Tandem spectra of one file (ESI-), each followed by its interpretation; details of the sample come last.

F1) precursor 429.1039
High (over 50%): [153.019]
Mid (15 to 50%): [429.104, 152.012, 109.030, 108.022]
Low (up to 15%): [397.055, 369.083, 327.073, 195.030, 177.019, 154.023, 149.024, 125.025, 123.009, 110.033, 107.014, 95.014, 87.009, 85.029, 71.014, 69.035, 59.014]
C18H21O12-; most likely C18H22O12 as [M-H]-. No structure assigned. CE 27.5.
Assigned peaks: m/z 429.104 C18H21O12- (precursor); m/z 195.030 C9H7O5-; m/z 153.019 C7H5O4-; m/z 152.012 C7H4O4-•; m/z 109.030 C6H5O2-; m/z 108.022 C6H4O2-•; m/z 59.014 C2H3O2-

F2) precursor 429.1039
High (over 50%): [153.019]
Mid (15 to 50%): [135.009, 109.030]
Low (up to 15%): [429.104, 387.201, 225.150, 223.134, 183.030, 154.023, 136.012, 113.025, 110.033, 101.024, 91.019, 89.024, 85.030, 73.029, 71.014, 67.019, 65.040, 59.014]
C18H21O12-; most likely C18H22O12 as [M-H]-. No structure assigned. CE 27.5.
Candidates for C18H22O12 [M-H]-, with the chance of each: O=C1OCC2(O)COC(OC3C(Oc4ccc(O)c1c4)OC(CO)C(O)C3O)C2O (in silico), p=0.11; something else, p=0.89
Assigned peaks: m/z 429.104 C18H21O12- (precursor); m/z 153.019 C7H5O4-; m/z 109.030 C6H5O2-; m/z 65.040 C5H5-; m/z 59.014 C2H3O2-

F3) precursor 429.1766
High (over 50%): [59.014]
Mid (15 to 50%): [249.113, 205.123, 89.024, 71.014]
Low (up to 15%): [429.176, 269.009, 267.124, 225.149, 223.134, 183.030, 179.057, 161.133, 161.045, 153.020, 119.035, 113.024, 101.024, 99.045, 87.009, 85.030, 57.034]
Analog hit: 12:4+3O fatty acyl hexoside | O=C(O)CC1CCC(=O)C1CC=CCCOC1OC(CO)C(O)C(O)C1O | [M-H]- | delta +42.0106 | +C2H2O. Ion C20H29O10-, neutral C20H30O10. Most simply an acetyl group added, position undetermined. The link is tentative. CE 27.5.
Assigned peaks: m/z 429.176 C20H29O10- (precursor); m/z 249.113 C14H17O4- (loss of C6H12O6); m/z 205.123 C13H17O2-; m/z 161.045 C6H9O5-; m/z 119.035 C4H7O4-; m/z 113.024 C5H5O3-; m/z 101.024 C4H5O3-; m/z 99.045 C5H7O2-; m/z 89.024 C3H5O3-; m/z 87.009 C3H3O3-; m/z 85.030 C4H5O2-; m/z 71.014 C3H3O2-; m/z 59.014 C2H3O2-; m/z 57.034 C3H5O-

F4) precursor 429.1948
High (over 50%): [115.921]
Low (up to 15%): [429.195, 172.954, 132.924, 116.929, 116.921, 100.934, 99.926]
No annotation. CE 27.5.

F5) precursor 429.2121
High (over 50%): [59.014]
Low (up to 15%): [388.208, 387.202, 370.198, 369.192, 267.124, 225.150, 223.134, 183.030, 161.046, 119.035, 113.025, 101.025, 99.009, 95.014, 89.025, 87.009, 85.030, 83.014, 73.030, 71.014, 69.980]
Composition C21H33O9-; not identified further. CE 27.5.
Assigned peaks: m/z 387.202 C19H31O8- (loss of C2H2O); m/z 369.192 C19H29O7- (loss of C2H4O2); m/z 267.124 C14H19O5- (loss of C7H14O4); m/z 225.150 C13H21O3-; m/z 223.134 C13H19O3-; m/z 113.025 C5H5O3-; m/z 101.025 C4H5O3-; m/z 89.025 C3H5O3-; m/z 85.030 C4H5O2-; m/z 71.014 C3H3O2-; m/z 59.014 C2H3O2-

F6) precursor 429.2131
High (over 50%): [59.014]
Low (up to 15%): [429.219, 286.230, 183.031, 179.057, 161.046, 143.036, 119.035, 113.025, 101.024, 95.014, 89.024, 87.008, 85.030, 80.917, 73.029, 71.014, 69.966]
Composition C21H33O9-; not identified further. CE 27.5.
Assigned peaks: m/z 429.219 C21H33O9- (precursor); m/z 119.035 C4H7O4-; m/z 101.024 C4H5O3-; m/z 89.024 C3H5O3-; m/z 71.014 C3H3O2-; m/z 59.014 C2H3O2-

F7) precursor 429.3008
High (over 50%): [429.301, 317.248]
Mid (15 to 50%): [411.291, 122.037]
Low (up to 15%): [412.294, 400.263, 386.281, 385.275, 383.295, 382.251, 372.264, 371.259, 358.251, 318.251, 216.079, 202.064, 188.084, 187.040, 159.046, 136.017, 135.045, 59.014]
Composition C27H41O4-; not identified further. CE 27.5.
Assigned peaks: m/z 429.301 C27H41O4- (precursor); m/z 411.291 C27H39O3- (loss of H2O); m/z 385.275 C25H37O3- (loss of C2H4O); m/z 383.295 C26H39O2- (loss of CH2O2); m/z 371.259 C24H35O3- (loss of C3H6O); m/z 317.248 C21H33O2- (loss of C6H8O2); m/z 187.040 C11H7O3-; m/z 159.046 C10H7O2-; m/z 135.045 C8H7O2-; m/z 122.037 C7H6O2-•; m/z 59.014 C2H3O2-

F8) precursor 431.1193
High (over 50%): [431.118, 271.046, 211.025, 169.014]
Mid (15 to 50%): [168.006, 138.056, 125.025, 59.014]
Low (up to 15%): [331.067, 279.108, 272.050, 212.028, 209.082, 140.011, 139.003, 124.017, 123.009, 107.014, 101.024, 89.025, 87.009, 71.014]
C18H23O12-; most likely C18H24O12 as [M-H]-. No structure assigned. CE 27.5.
Assigned peaks: m/z 431.118 C18H23O12- (precursor); m/z 331.067 C13H15O10- (loss of C5H8O2); m/z 279.108 C11H19O8- (loss of C7H4O4); m/z 271.046 C11H11O8- (loss of C7H12O4); m/z 211.025 C9H7O6-; m/z 209.082 C11H13O4-; m/z 169.014 C7H5O5-; m/z 168.006 C7H4O5-•; m/z 125.025 C6H5O3-; m/z 101.024 C4H5O3-; m/z 89.025 C3H5O3-; m/z 87.009 C3H3O3-; m/z 71.014 C3H3O2-; m/z 59.014 C2H3O2-

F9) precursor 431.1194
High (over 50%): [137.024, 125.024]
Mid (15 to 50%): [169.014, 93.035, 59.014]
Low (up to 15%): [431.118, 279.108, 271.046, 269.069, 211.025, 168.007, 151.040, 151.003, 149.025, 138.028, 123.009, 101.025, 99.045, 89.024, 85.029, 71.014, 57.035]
C18H23O12-; most likely C18H24O12 as [M-H]-. No structure assigned. CE 27.5.
Candidates for C18H24O12 [M-H]-, with the chance of each: O=C(OC1OC(COC2OCC(O)C(O)C2O)C(O)C(O)C1O)c1ccc(O)cc1 (in silico), p=0.06; O=C(O)c1ccc(OC2OC(COC3OCC(O)(CO)C3O)C(O)C(O)C2O)cc1, p=0.04; Apiosylglucosyl 4-hydroxybenzoate, O=C(OC1OC(COC2OCC(O)(CO)C2O)C(O)C(O)C1O)c1ccc(O)cc1, p=0.04; O=C(O)c1ccc(OC2OC(COC3OCC(O)C(O)C3O)C(O)C(O)C2O)cc1 (in silico), p=0.03; something else, p=0.83
Assigned peaks: m/z 431.118 C18H23O12- (precursor); m/z 279.108 C11H19O8- (loss of C7H4O4); m/z 271.046 C11H11O8- (loss of C7H12O4); m/z 211.025 C9H7O6-; m/z 169.014 C7H5O5-; m/z 149.025 C8H5O3-; m/z 137.024 C7H5O3-; m/z 125.024 C6H5O3-; m/z 101.025 C4H5O3-; m/z 99.045 C5H7O2-; m/z 93.035 C6H5O-; m/z 89.024 C3H5O3-; m/z 71.014 C3H3O2-; m/z 59.014 C2H3O2-

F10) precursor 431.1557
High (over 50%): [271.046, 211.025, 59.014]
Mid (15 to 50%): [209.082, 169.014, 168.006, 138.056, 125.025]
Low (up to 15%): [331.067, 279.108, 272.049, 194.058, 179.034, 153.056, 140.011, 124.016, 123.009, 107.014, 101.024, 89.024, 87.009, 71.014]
Composition C19H27O11-; not identified further. CE 27.5.
Assigned peaks: m/z 331.067 C13H15O10- (loss of C6H12O); m/z 271.046 C11H11O8- (loss of C8H16O3); m/z 211.025 C9H7O6-; m/z 209.082 C11H13O4-; m/z 179.034 C9H7O4-; m/z 169.014 C7H5O5-; m/z 168.006 C7H4O5-•; m/z 153.056 C8H9O3-; m/z 125.025 C6H5O3-; m/z 101.024 C4H5O3-; m/z 89.024 C3H5O3-; m/z 87.009 C3H3O3-; m/z 71.014 C3H3O2-; m/z 59.014 C2H3O2-

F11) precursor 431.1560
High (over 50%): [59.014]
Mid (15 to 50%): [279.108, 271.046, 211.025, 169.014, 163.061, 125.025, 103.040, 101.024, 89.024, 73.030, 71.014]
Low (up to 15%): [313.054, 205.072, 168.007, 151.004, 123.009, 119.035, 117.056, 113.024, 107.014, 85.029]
Composition C19H27O11-; not identified further. CE 27.5.
Assigned peaks: m/z 279.108 C11H19O8- (loss of C8H8O3); m/z 271.046 C11H11O8- (loss of C8H16O3); m/z 211.025 C9H7O6-; m/z 205.072 C8H13O6-; m/z 169.014 C7H5O5-; m/z 163.061 C6H11O5-; m/z 125.025 C6H5O3-; m/z 119.035 C4H7O4-; m/z 117.056 C5H9O3-; m/z 113.024 C5H5O3-; m/z 103.040 C4H7O3-; m/z 101.024 C4H5O3-; m/z 89.024 C3H5O3-; m/z 85.029 C4H5O2-; m/z 73.030 C3H5O2-; m/z 71.014 C3H3O2-; m/z 59.014 C2H3O2-

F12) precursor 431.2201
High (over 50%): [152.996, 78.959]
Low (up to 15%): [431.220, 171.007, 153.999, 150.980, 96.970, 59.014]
[M-H]- of LPA 18:3, C21H37O7P. CE 27.5.
Assigned peaks: m/z 431.220 C21H36O7P- (precursor); m/z 152.996 C3H6O5P-; m/z 96.970 H2O4P-; m/z 78.959 O3P-

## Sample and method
Organism listed for the study: Toxicodendron succedaneum
Instrument: Q Exactive
Title: Reference metabolome of Toxicodendron succedaneum, several tissues, redundant spectra removed
